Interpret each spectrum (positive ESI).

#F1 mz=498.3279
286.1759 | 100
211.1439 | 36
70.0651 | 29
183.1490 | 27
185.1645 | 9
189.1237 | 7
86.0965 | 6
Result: C24H44N5O6+; most likely C24H43N5O6 as [M+H]+. No structure assigned. Likely class: Polypeptides. Confidence 0.98. tR 585 s.
Ranked candidates for C24H43N5O6 [M+H]+: CC(C)CC(N)C(=O)NC(C(=O)N1CCCC1C(=O)NC(CC(C)C)C(=O)NCC(=O)O)C(C)C (in silico) (0.07) | CCC(C)C(N)C(=O)NC(C(=O)N1CCCC1C(=O)NC(CC(C)C)C(=O)NCC(=O)O)C(C)C (in silico) (0.03) | none of these (0.90)
Fragment ions: 70.0651 = C4H8N+ | 86.0965 = C5H12N+ | 183.1490 = C10H19N2O+ | 185.1645 = C10H21N2O+ | 189.1237 = C8H17N2O3+ | 211.1439 = C11H19N2O2+ | 286.1759 = C13H24N3O4+

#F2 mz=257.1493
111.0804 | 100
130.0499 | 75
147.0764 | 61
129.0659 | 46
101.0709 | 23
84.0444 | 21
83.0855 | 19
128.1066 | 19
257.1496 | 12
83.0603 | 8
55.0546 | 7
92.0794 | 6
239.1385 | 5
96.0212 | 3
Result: C12H21N2O4+; most likely C12H20N2O4 as [M+H]+. No structure assigned. Likely class: Carboxylic acids and derivatives. Confidence 0.74. tR 528 s.
Ranked candidates for C12H20N2O4 [M+H]+: N(2)-[(2E)-3-methylhex-2-enoyl]-glutamine, CCCC(C)=CC(=O)NC(CCC(N)=O)C(=O)O (0.17) | 5-amino-2-(hept-2-enoylamino)-5-oxopentanoic acid, CCCCC=CC(=O)NC(CCC(N)=O)C(=O)O (in silico) (0.06) | none of these (0.77)
Fragment ions: 55.0546 = C4H7+ | 83.0603 = C4H7N2+ | 83.0855 = C6H11+ | 84.0444 = C4H6NO+ | 101.0709 = C4H9N2O+ | 111.0804 = C7H11O+ | 128.1066 = C7H14NO+ | 129.0659 = C5H9N2O2+ | 130.0499 = C5H8NO3+ | 147.0764 = C5H11N2O3+ | 239.1385 = C12H19N2O3+ loss of H2O | 257.1496 = precursor

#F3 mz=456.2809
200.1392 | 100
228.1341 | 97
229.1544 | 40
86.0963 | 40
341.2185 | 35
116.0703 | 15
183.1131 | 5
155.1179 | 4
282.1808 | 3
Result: C21H38N5O6+; most likely C21H37N5O6 as [M+H]+. No structure assigned. Confidence 0.99. tR 592 s.
Fragment ions: 86.0963 = C5H12N+ | 116.0703 = C5H10NO2+ | 155.1179 = C8H15N2O+ | 183.1131 = C9H15N2O2+ | 200.1392 = C9H18N3O2+ | 228.1341 = C10H18N3O3+ | 229.1544 = C11H21N2O3+ | 341.2185 = C16H29N4O4+

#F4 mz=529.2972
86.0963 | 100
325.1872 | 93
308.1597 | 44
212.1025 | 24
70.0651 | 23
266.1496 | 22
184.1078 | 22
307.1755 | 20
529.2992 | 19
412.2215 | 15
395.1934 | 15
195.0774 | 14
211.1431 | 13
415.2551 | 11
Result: C23H41N6O8+; most likely C23H40N6O8 as [M+H]+. No structure assigned. Likely class: Polypeptides. Confidence 0.97. tR 548 s.
Ranked candidates for C23H40N6O8 [M+H]+: CCC(C)C(NC(=O)C1CCCN1C(=O)C(N)CC(N)=O)C(=O)NC(CO)C(=O)NC(C(=O)O)C(C)C (in silico) (0.10) | none of these (0.90)
Fragment ions: 70.0651 = C4H8N+ | 86.0963 = C5H12N+ | 184.1078 = C8H14N3O2+ | 212.1025 = C9H14N3O3+ | 266.1496 = C13H20N3O3+ | 308.1597 = C15H22N3O4+ | 325.1872 = C15H25N4O4+ | 395.1934 = C18H27N4O6+ | 415.2551 = C19H35N4O6+ | 529.2992 = precursor

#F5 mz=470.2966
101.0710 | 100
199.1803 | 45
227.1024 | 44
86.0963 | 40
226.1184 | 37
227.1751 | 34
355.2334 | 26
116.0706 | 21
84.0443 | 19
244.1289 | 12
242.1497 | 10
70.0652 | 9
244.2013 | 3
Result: C22H40N5O6+; most likely C22H39N5O6 as [M+H]+. No structure assigned. Confidence 0.98. tR 543 s.
Fragment ions: 70.0652 = C4H8N+ | 84.0443 = C4H6NO+ | 86.0963 = C5H12N+ | 101.0710 = C4H9N2O+ | 116.0706 = C5H10NO2+ | 199.1803 = C11H23N2O+ | 226.1184 = C10H16N3O3+ | 227.1024 = C10H15N2O4+ | 227.1751 = C12H23N2O2+ | 242.1497 = C11H20N3O3+ | 244.1289 = C10H18N3O4+ | 355.2334 = C17H31N4O4+

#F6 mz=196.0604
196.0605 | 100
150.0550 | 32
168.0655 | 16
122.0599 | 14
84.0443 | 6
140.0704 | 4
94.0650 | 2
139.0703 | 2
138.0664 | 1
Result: The ion is C9H10NO4+. Confidence 1.00. tR 543 s.
Fragment ions: 84.0443 = C4H6NO+ | 94.0650 = C6H8N+ | 122.0599 = C7H8NO+ loss of C2H2O3 | 140.0704 = C7H10NO2+ loss of C2O2 | 150.0550 = C8H8NO2+ loss of CH2O2 | 168.0655 = C8H10NO3+ loss of CO | 196.0605 = precursor

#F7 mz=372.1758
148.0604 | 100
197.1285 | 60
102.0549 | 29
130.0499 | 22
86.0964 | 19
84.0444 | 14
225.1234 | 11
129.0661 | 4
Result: C16H26N3O7+; most likely C16H25N3O7 as [M+H]+. No structure assigned. Likely class: Polypeptides. Confidence 0.93. tR 536 s.
Ranked candidates: CC(C)CC(NC(=O)C1CCC(=O)N1)C(=O)NC(CCC(=O)O)C(=O)O as [M+H]+ (in silico) (0.15) | Glu-Leu-Glu, CC(C)CC(NC(=O)C(N)CCC(=O)O)C(=O)NC(CCC(=O)O)C(=O)O as [M+H-H2O]+ (0.10) | none of these (0.75)
Fragment ions: 84.0444 = C4H6NO+ | 86.0964 = C5H12N+ | 102.0549 = C4H8NO2+ | 129.0661 = C5H9N2O2+ | 130.0499 = C5H8NO3+ | 148.0604 = C5H10NO4+ | 197.1285 = C10H17N2O2+ | 225.1234 = C11H17N2O3+

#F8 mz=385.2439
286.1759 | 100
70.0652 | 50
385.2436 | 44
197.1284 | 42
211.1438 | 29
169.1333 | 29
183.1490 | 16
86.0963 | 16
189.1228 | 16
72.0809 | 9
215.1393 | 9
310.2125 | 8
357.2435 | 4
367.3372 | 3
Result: C18H33N4O5+; most likely C18H32N4O5 as [M+H]+. No structure assigned. Likely class: Polypeptides. Confidence 0.99. tR 522 s.
Ranked candidates for C18H32N4O5 [M+H]+: CC(C)CC(NC(=O)C1CCCN1C(=O)C(N)C(C)C)C(=O)NCC(=O)O (in silico) (0.14) | CCC(C)C(NC(=O)C1CCCN1C(=O)C(N)C(C)C)C(=O)NCC(=O)O (in silico) (0.05) | none of these (0.81)
Fragment ions: 70.0652 = C4H8N+ | 72.0809 = C4H10N+ | 86.0963 = C5H12N+ | 169.1333 = C9H17N2O+ | 183.1490 = C10H19N2O+ | 189.1228 = C8H17N2O3+ | 197.1284 = C10H17N2O2+ | 211.1438 = C11H19N2O2+ | 215.1393 = C10H19N2O3+ | 286.1759 = C13H24N3O4+ loss of C5H9NO | 310.2125 = C16H28N3O3+ loss of C2H5NO2 | 385.2436 = precursor

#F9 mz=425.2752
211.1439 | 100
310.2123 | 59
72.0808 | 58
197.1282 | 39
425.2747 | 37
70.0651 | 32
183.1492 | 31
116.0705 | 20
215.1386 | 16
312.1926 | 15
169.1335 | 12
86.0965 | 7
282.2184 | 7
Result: C21H37N4O5+; most likely C21H36N4O5 as [M+H]+. No structure assigned. Confidence 0.99. tR 575 s.
Ranked candidates for C21H36N4O5 [M+H]+: CC(C)CC(N)C(=O)N1CCCC1C(=O)NC(C(=O)N1CCCC1C(=O)O)C(C)C (in silico) (0.11) | CCC(C)C(N)C(=O)N1CCCC1C(=O)NC(C(=O)N1CCCC1C(=O)O)C(C)C (in silico) (0.03) | none of these (0.86)
Fragment ions: 70.0651 = C4H8N+ | 72.0808 = C4H10N+ | 86.0965 = C5H12N+ | 116.0705 = C5H10NO2+ | 169.1335 = C9H17N2O+ | 183.1492 = C10H19N2O+ | 197.1282 = C10H17N2O2+ | 211.1439 = C11H19N2O2+ | 215.1386 = C10H19N2O3+ | 282.2184 = C15H28N3O2+ | 310.2123 = C16H28N3O3+ | 312.1926 = C15H26N3O4+ | 425.2747 = precursor

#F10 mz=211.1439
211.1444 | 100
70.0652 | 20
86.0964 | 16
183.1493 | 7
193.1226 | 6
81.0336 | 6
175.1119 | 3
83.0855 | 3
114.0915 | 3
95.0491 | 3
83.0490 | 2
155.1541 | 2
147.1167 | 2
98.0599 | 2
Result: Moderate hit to Cyclo(proline-leucine), CC(C)CC1N=C(O)C2CCCN2C1=O; C11H18N2O2 as [M+H]+. The formula is firmer than the structure. (Organic acids and derivatives / Carboxylic acids and derivatives). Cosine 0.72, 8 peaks. tR 595 s.
Fragment ions: 70.0652 = C4H8N+ | 86.0964 = C5H12N+ | 98.0599 = C5H8NO+ | 114.0915 = C6H12NO+ loss of C5H7NO | 155.1541 = C9H19N2+ loss of C2O2 | 183.1493 = C10H19N2O+ loss of CO | 211.1444 = precursor

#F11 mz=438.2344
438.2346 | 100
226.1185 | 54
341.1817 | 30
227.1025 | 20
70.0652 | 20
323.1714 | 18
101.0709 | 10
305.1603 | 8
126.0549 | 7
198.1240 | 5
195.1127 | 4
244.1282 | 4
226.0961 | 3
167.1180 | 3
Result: C20H32N5O6+; most likely C20H31N5O6 as [M+H]+. No structure assigned. Likely class: Polypeptides. Confidence 0.96. tR 524 s.
Ranked candidates for C20H31N5O6 [M+H]+: NC(=O)CCC(NC(=O)C1CCCN1C(=O)C1CCCN1)C(=O)N1CCCC1C(=O)O (in silico) (0.22) | none of these (0.78)
Fragment ions: 70.0652 = C4H8N+ | 101.0709 = C4H9N2O+ | 126.0549 = C6H8NO2+ | 167.1180 = C9H15N2O+ | 195.1127 = C10H15N2O2+ | 198.1240 = C9H16N3O2+ | 226.1185 = C10H16N3O3+ | 227.1025 = C10H15N2O4+ | 244.1282 = C10H18N3O4+ | 305.1603 = C15H21N4O3+ | 323.1714 = C15H23N4O4+ | 341.1817 = C15H25N4O5+ loss of C5H7NO | 438.2346 = precursor

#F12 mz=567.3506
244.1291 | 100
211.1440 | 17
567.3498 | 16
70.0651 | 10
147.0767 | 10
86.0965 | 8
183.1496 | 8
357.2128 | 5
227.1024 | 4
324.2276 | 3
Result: C27H47N6O7+; most likely C27H46N6O7 as [M+H]+. No structure assigned. Confidence 0.99. tR 562 s.
Ranked candidates for C27H46N6O7 [M+H]+: CCC(C)C(NC(=O)C1CCCN1)C(=O)NC(CC(C)C)C(=O)N1CCCC1C(=O)NC(CCC(N)=O)C(=O)O (in silico) (0.09) | CC(C)CC(N)C(=O)N1CCCC1C(=O)NC(CC(C)C)C(=O)N1CCCC1C(=O)NC(CCC(N)=O)C(=O)O (in silico) (0.03) | none of these (0.88)
Fragment ions: 70.0651 = C4H8N+ | 86.0965 = C5H12N+ | 147.0767 = C5H11N2O3+ | 183.1496 = C10H19N2O+ | 211.1440 = C11H19N2O2+ | 244.1291 = C10H18N3O4+ | 357.2128 = C16H29N4O5+ | 567.3498 = precursor

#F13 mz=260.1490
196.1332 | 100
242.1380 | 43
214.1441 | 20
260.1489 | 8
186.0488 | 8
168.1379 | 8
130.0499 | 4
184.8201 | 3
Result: C12H22NO5+; most likely C12H21NO5 as [M+H]+. No structure assigned. Likely class: Carboxylic acids and derivatives. Confidence 0.98. tR 568 s.
Fragment ions: 168.1379 = C10H18NO+ loss of C2H4O4 | 196.1332 = C11H18NO2+ loss of CH2O2 + H2O | 214.1441 = C11H20NO3+ loss of CH2O2 | 242.1380 = C12H20NO4+ loss of H2O | 260.1489 = precursor

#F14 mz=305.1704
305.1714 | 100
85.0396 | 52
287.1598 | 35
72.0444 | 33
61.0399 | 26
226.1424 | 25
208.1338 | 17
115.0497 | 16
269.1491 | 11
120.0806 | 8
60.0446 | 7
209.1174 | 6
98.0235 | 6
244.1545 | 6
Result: The ion is C13H25N2O6+. Confidence 0.95. tR 527 s.
Fragment ions: 60.0446 = C2H6NO+ | 72.0444 = C3H6NO+ | 85.0396 = C3H5N2O+ | 98.0235 = C4H4NO2+ | 115.0497 = C4H7N2O2+ | 120.0806 = C8H10N+ | 208.1338 = C12H18NO2+ loss of CH7NO4 | 209.1174 = C12H17O3+ loss of CH8N2O3 | 244.1545 = C12H22NO4+ loss of CH3NO2 | 269.1491 = C13H21N2O4+ loss of 2 H2O | 287.1598 = C13H23N2O5+ loss of H2O | 305.1714 = precursor

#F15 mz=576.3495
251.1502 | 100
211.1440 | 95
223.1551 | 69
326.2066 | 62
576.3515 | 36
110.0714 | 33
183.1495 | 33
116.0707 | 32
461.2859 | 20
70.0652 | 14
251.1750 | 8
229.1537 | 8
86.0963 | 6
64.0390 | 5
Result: C28H46N7O6+; most likely C28H45N7O6 as [M+H]+. No structure assigned. Likely class: Polypeptides. Confidence 0.97. tR 568 s.
Ranked candidates for C28H45N7O6 [M+H]+: CC(C)CC(NC(=O)C1CCCN1C(=O)C(CC(C)C)NC(=O)C(N)Cc1cnc[nH]1)C(=O)N1CCCC1C(=O)O (0.13) | CCC(C)C(NC(=O)C1CCCN1C(=O)C(NC(=O)C(N)Cc1cnc[nH]1)C(C)CC)C(=O)N1CCCC1C(=O)O (in silico) (0.04) | CCC(C)C(NC(=O)C(N)Cc1cnc[nH]1)C(=O)N1CCCC1C(=O)NC(CC(C)C)C(=O)N1CCCC1C(=O)O (in silico) (0.03) | none of these (0.80)
Fragment ions: 64.0390 = CH6NO2+ | 70.0652 = C4H8N+ | 86.0963 = C5H12N+ | 110.0714 = C5H8N3+ | 116.0707 = C5H10NO2+ | 183.1495 = C10H19N2O+ | 211.1440 = C11H19N2O2+ | 223.1551 = C11H19N4O+ | 251.1502 = C12H19N4O2+ | 251.1750 = C14H23N2O2+ | 326.2066 = C16H28N3O4+ | 461.2859 = C23H37N6O4+ | 576.3515 = precursor

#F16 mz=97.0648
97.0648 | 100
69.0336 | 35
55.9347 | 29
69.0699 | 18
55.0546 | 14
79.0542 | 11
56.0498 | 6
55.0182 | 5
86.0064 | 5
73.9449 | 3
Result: The ion is C6H9O+. Confidence 1.00. tR 559 s.
Fragment ions: 55.0182 = C3H3O+ loss of C3H6 | 55.0546 = C4H7+ loss of C2H2O | 69.0336 = C4H5O+ loss of C2H4 | 69.0699 = C5H9+ loss of CO | 79.0542 = C6H7+ loss of H2O | 97.0648 = precursor

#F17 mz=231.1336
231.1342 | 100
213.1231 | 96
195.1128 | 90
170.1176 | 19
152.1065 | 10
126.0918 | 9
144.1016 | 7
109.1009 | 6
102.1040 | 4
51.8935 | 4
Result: C10H19N2O4+; most likely C10H18N2O4 as [M+H]+. No structure assigned. Confidence 0.92. tR 528 s.
Fragment ions: 109.1009 = C8H13+ | 126.0918 = C7H12NO+ | 144.1016 = C7H14NO2+ loss of C3H5NO2 | 152.1065 = C9H14NO+ loss of CH5NO3 | 170.1176 = C9H16NO2+ loss of CH3NO2 | 195.1128 = C10H15N2O2+ loss of 2 H2O | 213.1231 = C10H17N2O3+ loss of H2O | 231.1342 = precursor

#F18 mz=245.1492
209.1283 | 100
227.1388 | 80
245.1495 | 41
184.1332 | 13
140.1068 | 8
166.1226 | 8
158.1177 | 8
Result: C11H21N2O4+; most likely C11H20N2O4 as [M+H]+. No structure assigned. Confidence 0.98. tR 573 s.
Fragment ions: 140.1068 = C8H14NO+ | 158.1177 = C8H16NO2+ loss of C3H5NO2 | 166.1226 = C10H16NO+ loss of CH5NO3 | 184.1332 = C10H18NO2+ loss of CH3NO2 | 209.1283 = C11H17N2O2+ loss of 2 H2O | 227.1388 = C11H19N2O3+ loss of H2O | 245.1495 = precursor

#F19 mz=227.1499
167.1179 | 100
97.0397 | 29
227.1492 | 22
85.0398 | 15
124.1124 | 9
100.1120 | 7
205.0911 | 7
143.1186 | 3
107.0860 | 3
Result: C10H19N4O2+; most likely C10H18N4O2 as [M+H]+. No structure assigned. Confidence 0.95. tR 559 s.
Ranked candidates for C10H18N4O2 [M+H]+: CCCCCC1NC(=O)NC2NC(=O)NC12 (in silico) (0.16) | CCCCCC12NC(=O)NC1(C)NC(=O)N2 (0.05) | none of these (0.79)
Fragment ions: 85.0398 = C3H5N2O+ | 97.0397 = C4H5N2O+ | 100.1120 = C6H14N+ | 124.1124 = C8H14N+ | 167.1179 = C9H15N2O+ loss of CH4N2O | 227.1492 = precursor

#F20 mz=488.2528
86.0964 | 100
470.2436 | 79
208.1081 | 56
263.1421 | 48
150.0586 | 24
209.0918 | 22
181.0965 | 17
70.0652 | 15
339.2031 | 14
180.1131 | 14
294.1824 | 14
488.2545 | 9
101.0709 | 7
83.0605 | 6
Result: C21H38N5O6S+; most likely C21H37N5O6S as [M+H]+. No structure assigned. Confidence 0.94. tR 549 s.
Fragment ions: 70.0652 = C4H8N+ | 83.0605 = C4H7N2+ | 86.0964 = C5H12N+ | 101.0709 = C4H9N2O+ | 150.0586 = C5H12NO2S+ | 180.1131 = C9H14N3O+ | 181.0965 = C9H13N2O2+ | 208.1081 = C10H14N3O2+ | 209.0918 = C10H13N2O3+ | 294.1824 = C17H26O4+• | 339.2031 = C16H27N4O4+ | 470.2436 = C21H36N5O5S+ loss of H2O | 488.2545 = precursor

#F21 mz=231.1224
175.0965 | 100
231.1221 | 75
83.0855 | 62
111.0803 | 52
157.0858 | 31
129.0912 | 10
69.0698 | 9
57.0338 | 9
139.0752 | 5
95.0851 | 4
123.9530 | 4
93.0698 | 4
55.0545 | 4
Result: The ion is C11H19O5+. Confidence 0.99. tR 588 s.
Ranked candidates for C11H18O5 [M+H]+: 8-(oxiran-2-ylmethoxy)-8-oxooctanoic acid, O=C(O)CCCCCCC(=O)OCC1CO1 (0.24) | O=C1CCCCCCC(=O)OC(CO)CO1 (in silico) (0.03) | none of these (0.73)
Fragment ions: 57.0338 = C3H5O+ | 69.0698 = C5H9+ | 83.0855 = C6H11+ | 95.0851 = C7H11+ | 111.0803 = C7H11O+ | 129.0912 = C7H13O2+ | 139.0752 = C8H11O2+ loss of C3H8O3 | 157.0858 = C8H13O3+ loss of C3H6O2 | 175.0965 = C8H15O4+ loss of C3H4O | 231.1221 = precursor

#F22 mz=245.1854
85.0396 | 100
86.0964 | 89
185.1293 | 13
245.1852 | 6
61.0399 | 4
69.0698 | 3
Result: C12H25N2O3+; most likely C12H24N2O3 as [M+H]+. No structure assigned. Likely class: Carboxylic acids and derivatives. Confidence 0.99. tR 543 s.
Ranked candidates for C12H24N2O3 [M+H]+: H-Leu-Ile-OH, CCC(C)C(NC(=O)C(N)CC(C)C)C(=O)O (0.08) | Leucylleucine, CC(C)CC(N)C(=O)NC(CC(C)C)C(=O)O (0.05) | none of these (0.87)
Fragment ions: 85.0396 = C3H5N2O+ | 86.0964 = C5H12N+ | 185.1293 = C9H17N2O2+ loss of C3H8O | 245.1852 = precursor

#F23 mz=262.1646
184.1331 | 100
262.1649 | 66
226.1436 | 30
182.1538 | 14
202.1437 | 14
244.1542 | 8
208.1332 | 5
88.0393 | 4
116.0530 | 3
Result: C12H24NO5+; most likely C12H23NO5 as [M+H]+. No structure assigned. Confidence 0.98. tR 525 s.
Fragment ions: 88.0393 = C3H6NO2+ | 182.1538 = C11H20NO+ loss of CH4O4 | 184.1331 = C10H18NO2+ loss of C2H6O3 | 202.1437 = C10H20NO3+ loss of C2H4O2 | 208.1332 = C12H18NO2+ loss of 3 H2O | 226.1436 = C12H20NO3+ loss of 2 H2O | 244.1542 = C12H22NO4+ loss of H2O | 262.1649 = precursor

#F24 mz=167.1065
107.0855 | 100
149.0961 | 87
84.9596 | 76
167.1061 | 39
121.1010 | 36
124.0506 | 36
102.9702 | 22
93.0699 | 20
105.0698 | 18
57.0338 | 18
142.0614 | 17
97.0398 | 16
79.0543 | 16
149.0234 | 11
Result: The ion is C10H15O2+. Confidence 1.00. tR 590 s.
Fragment ions: 57.0338 = C3H5O+ | 79.0543 = C6H7+ loss of C4H8O2 | 93.0699 = C7H9+ loss of C3H6O2 | 105.0698 = C8H9+ loss of C2H6O2 | 107.0855 = C8H11+ loss of C2H4O2 | 121.1010 = C9H13+ loss of CH2O2 | 149.0961 = C10H13O+ loss of H2O | 167.1061 = precursor

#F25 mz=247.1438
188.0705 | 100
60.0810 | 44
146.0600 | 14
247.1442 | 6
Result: Best structure, with high confidence: Hypaphorine, C[N+](C)(C)C(Cc1c[nH]c2ccccc12)C(=O)O (C14H19N2O2, [M]+). Likely class: Carboxylic acids and derivatives. Confidence 0.90. tR 524 s.
Ranked candidates for C14H19N2O2 [M]+: Hypaphorine, C[N+](C)(C)C(Cc1c[nH]c2ccccc12)C(=O)O (0.90) | none of these (0.10)
Fragment ions: 60.0810 = C3H10N+ protonated trimethylamine | 146.0600 = C9H8NO+ | 188.0705 = C11H10NO2+ (piece *C(Cc1c[nH]c2ccccc12)C(=O)O) | 247.1442 = precursor

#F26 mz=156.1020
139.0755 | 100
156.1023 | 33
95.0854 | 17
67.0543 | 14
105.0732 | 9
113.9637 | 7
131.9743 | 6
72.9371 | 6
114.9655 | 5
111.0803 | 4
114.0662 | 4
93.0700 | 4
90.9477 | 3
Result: The ion is C8H14NO2+. Confidence 0.99. tR 572 s.
Fragment ions: 67.0543 = C5H7+ loss of C3H7NO2 | 95.0854 = C7H11+ loss of CH3NO2 | 111.0803 = C7H11O+ loss of CH3NO | 139.0755 = C8H11O2+ loss of NH3 | 156.1023 = precursor

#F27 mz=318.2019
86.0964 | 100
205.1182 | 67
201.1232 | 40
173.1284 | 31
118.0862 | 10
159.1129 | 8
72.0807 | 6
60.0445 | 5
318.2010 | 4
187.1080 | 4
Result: C14H28N3O5+; most likely C14H27N3O5 as [M+H]+. No structure assigned. Likely class: Polypeptides. Confidence 1.00. tR 525 s.
Ranked candidates for C14H27N3O5 [M+H]+: Ile-Ser-Val, CCC(C)C(N)C(=O)NC(CO)C(=O)NC(C(=O)O)C(C)C (0.44) | none of these (0.56)
Fragment ions: 60.0445 = C2H6NO+ | 72.0807 = C4H10N+ | 86.0964 = C5H12N+ | 118.0862 = C5H12NO2+ | 159.1129 = C7H15N2O2+ | 173.1284 = C8H17N2O2+ | 201.1232 = C9H17N2O3+ | 205.1182 = C8H17N2O4+ | 318.2010 = precursor

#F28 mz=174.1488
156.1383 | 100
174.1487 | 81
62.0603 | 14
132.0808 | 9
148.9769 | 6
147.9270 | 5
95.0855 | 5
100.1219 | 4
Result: C9H20NO2+; most likely C9H19NO2 as [M+H]+. No structure assigned. Confidence 0.91. tR 541 s.
Fragment ions: 62.0603 = C2H8NO+ | 95.0855 = C7H11+ loss of C2H9NO2 | 156.1383 = C9H18NO+ loss of H2O | 174.1487 = precursor

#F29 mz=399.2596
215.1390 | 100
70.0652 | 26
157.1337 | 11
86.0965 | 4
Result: C19H35N4O5+; most likely C19H34N4O5 as [M+H]+. No structure assigned. Likely class: Polypeptides. Confidence 0.99. tR 553 s.
Ranked candidates for C19H34N4O5 [M+H]+: CCC(C)C(NC(=O)C(C)N)C(=O)N1CCCC1C(=O)NC(C(=O)O)C(C)C (in silico) (0.13) | none of these (0.87)
Fragment ions: 70.0652 = C4H8N+ | 86.0965 = C5H12N+ | 157.1337 = C8H17N2O+ | 215.1390 = C10H19N2O3+

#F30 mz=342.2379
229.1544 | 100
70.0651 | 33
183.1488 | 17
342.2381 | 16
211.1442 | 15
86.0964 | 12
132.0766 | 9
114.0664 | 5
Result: [M+H]+ of diprotin A (C17H31N3O4); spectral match. CCC(C)C(N)C(=O)N1CCCC1C(=O)NC(C(=O)O)C(C)CC Isomers are not excluded. Belongs to Organic acids and derivatives > Carboxylic acids and derivatives. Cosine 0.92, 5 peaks. tR 589 s.
Fragment ions: 70.0651 = C4H8N+ | 86.0964 = C5H12N+ | 183.1488 = C10H19N2O+ | 211.1442 = C11H19N2O2+ | 229.1544 = C11H21N2O3+ | 342.2381 = precursor

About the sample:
Species: Homo sapiens
Run details: method: LC-MS/MS positive, data-dependent MS2 setting IE1; material: breast milk
Dataset: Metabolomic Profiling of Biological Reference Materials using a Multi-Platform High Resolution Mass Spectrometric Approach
Keywords: Metabolomics, Biofluid
